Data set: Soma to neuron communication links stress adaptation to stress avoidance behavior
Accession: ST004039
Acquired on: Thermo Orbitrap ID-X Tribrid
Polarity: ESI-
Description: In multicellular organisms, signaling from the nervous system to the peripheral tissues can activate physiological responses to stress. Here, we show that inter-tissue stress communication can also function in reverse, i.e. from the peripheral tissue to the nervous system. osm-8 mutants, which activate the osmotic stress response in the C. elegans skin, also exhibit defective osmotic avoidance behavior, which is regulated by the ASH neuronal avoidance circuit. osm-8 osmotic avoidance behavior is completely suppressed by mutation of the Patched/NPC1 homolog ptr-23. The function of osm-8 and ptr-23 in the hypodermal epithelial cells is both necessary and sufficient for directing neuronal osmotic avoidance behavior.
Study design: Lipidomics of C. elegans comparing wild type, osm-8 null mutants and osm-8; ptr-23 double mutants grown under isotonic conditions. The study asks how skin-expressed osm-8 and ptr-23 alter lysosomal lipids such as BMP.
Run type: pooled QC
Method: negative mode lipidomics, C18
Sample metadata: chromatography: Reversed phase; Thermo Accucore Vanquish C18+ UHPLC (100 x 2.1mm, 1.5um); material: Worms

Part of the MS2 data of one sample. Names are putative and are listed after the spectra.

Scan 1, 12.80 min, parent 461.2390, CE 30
59.0138 999 C2H3O2-
87.0086 187 C3H3O3-
97.0656 302 C6H9O-
99.0454 215 C5H7O2-
113.0613 201 C6H9O2-
152.0297 173
218.0320 159
384.3068 174
392.9938 153
Scan 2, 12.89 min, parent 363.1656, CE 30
59.0139 999 C2H3O2-
97.0657 292 C6H9O-
113.0615 244 C6H9O2-
116.9074 222
Scan 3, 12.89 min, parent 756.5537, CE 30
168.0439 49 C4H11NO4P-
267.2328 544 C17H31O2-
279.2328 477 C18H31O2-
281.2485 999 C18H33O2-
282.2520 64
756.5555 220 precursor
Scan 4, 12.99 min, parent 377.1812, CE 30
59.0139 999 C2H3O2-
113.0610 459 C6H9O2-
170.0130 419
284.0768 424
371.7375 393
Scan 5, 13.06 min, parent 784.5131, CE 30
255.2331 50 C16H31O2-
267.2330 162 C17H31O2-
279.2329 999 C18H31O2-
280.2359 121
295.2647 48 C19H35O2-
522.3219 50
Scan 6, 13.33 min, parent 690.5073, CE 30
140.0119 55 C2H7NO4P-
241.2172 999 C15H29O2-
242.2209 70
255.2330 235 C16H31O2-
269.2485 483 C17H33O2-
466.2934 49 C22H45NO7P-
690.5093 111 precursor
Scan 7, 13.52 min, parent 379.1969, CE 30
59.0139 999 C2H3O2-
97.0653 759 C6H9O-
175.8934 796
287.7261 666
Scan 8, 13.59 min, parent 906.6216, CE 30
121.0292 48 C7H5O2-
135.9533 49
224.0699 55 C7H15NO5P-
257.2286 171
301.2173 999 C20H29O2-
302.2213 92
323.2956 632 C21H39O2-
513.3221 43 C31H45O6-
548.3735 131 C28H55NO7P-
832.5850 320 C48H83NO8P-
833.6144 44
Scan 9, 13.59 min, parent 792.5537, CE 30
277.0161 58
303.2329 999 C20H31O2-
309.2804 482 C20H37O2-
518.5242 68
792.5551 96 precursor
Scan 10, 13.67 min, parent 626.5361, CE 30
199.7898 48
254.2485 63 C16H32NO-
303.1194 54
324.2934 60
518.4894 74
566.5163 999 C35H68NO4-
567.5211 138
Scan 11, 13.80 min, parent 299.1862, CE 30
59.0138 999 C2H3O2-
87.0087 762 C3H3O3-
113.0614 355 C6H9O2-
299.1886 906 precursor
Scan 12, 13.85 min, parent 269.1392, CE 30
58.0237 507
59.0140 541 C2H3O2-
72.9931 999 C2HO3-
104.0609 564
269.1397 624 precursor

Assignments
1 (461.2390): Ion formula C22H37O10-; adduct and structure open.
2 (363.1656): Ion formula C16H27O9-; adduct and structure open.
3 (756.5537): C42H79NO8P-; most likely C42H80NO8P as [M-H]-. No structure assigned. Class: Glycerophospholipids.
4 (377.1812): Ion formula C17H29O9-; adduct and structure open.
5 (784.5131): C42H75NO10P-; most likely C42H76NO10P as [M-H]-. No structure assigned. Class: Glycerophospholipids.
6 (690.5073): [M-H]- of PE 32:0, C37H74NO8P (rule-based lipid annotation).
7 (379.1969): Ion formula C17H31O9-; adduct and structure open.
8 (906.6216): Level 3: PC 20:5_21:1 | C49H86NO8P | [M+CH3COO]-.
9 (792.5537): Lipid PE 40:5 (C45H80NO8P, [M-H]-); chains and positions are not fixed.
10 (626.5361): C37H72NO6-; most likely C35H69NO4 as [M+CH3COO]-. No structure assigned.
11 (299.1862): Ion formula C16H27O5-; adduct and structure open.
12 (269.1392): Ion formula C14H21O5-; adduct and structure open.
